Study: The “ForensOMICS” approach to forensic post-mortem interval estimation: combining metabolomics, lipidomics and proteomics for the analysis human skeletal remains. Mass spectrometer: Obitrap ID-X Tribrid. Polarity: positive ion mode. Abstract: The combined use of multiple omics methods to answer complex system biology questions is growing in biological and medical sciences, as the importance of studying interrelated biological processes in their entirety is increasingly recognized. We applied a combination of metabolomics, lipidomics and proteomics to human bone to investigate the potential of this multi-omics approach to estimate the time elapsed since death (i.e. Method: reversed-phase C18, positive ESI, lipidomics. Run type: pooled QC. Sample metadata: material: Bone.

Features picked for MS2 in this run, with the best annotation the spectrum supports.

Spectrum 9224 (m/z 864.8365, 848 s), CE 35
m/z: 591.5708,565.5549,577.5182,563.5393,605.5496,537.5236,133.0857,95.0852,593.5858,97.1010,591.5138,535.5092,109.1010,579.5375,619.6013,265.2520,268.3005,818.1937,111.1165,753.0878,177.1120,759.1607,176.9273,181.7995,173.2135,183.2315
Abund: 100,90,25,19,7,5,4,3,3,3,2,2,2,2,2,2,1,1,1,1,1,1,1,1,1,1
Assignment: Best ion formula, uncertain: C55H110NO5+.
Assigned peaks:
- 537.5236 = C35H69O3+
- 563.5393 = C37H71O3+
- 565.5549 = C37H73O3+
- 591.5708 = C39H75O3+

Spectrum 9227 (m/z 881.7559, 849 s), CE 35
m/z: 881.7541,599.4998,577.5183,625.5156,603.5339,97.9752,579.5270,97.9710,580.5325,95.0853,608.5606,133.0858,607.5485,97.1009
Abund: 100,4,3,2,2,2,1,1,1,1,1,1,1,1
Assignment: Ion C55H102NaO6+, likely [M+Na]+ of C55H102O6; structure open. Likely class: Glycerolipids.
Assigned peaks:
- 95.0853 = C7H11+
- 97.1009 = C7H13+
- 577.5183 = C37H69O4+
- 603.5339 = C39H71O4+
- 625.5156 = C39H70NaO4+
- 881.7541 = precursor

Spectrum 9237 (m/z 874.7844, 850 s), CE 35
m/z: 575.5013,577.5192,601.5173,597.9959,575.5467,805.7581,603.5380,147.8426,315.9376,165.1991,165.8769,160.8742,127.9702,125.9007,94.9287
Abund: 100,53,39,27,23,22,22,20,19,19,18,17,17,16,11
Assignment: [M+NH4]+ of TG 52:3, C55H100O6 (rule-based lipid annotation).
Assigned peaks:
- 575.5013 = C37H67O4+
- 577.5192 = C37H69O4+
- 601.5173 = C39H69O4+

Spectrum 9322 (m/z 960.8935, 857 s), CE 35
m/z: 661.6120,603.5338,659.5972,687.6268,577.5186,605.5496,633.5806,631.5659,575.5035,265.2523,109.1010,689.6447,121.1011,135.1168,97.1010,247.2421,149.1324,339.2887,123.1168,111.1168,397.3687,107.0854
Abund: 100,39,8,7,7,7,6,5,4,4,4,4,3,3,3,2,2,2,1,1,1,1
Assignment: triacylglycerol; TG 58:2; C61H114O6; [M+NH4]+.
Assigned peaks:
- 265.2523 = C18H33O+
- 575.5035 = C37H67O4+
- 577.5186 = C37H69O4+
- 603.5338 = C39H71O4+
- 605.5496 = C39H73O4+
- 631.5659 = C41H75O4+
- 633.5806 = C41H77O4+
- 659.5972 = C43H79O4+
- 661.6120 = C43H81O4+
- 687.6268 = C45H83O4+

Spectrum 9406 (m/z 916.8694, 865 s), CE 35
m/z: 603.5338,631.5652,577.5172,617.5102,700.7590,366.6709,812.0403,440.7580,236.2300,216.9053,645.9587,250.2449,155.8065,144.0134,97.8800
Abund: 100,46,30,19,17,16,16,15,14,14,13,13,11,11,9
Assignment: Ion C59H114NO5+, likely [M+NH4]+ of C59H110O5; structure open. Likely class: Glycerolipids.
Assigned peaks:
- 577.5172 = C37H69O4+
- 603.5338 = C39H71O4+
- 631.5652 = C41H75O4+

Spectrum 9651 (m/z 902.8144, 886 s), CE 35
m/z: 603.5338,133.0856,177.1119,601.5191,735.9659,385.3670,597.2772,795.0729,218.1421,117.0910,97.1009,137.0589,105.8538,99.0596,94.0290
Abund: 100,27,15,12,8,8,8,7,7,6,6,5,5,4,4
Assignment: Ion C57H108NO6+, likely [M+NH4]+ of C57H104O6; structure open. Likely class: Glycerolipids.
Assigned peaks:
- 97.1009 = C7H13+
- 117.0910 = C6H13O2+
- 137.0589 = C8H9O2+
- 385.3670 = C24H49O3+
- 601.5191 = C39H69O4+
- 603.5338 = C39H71O4+
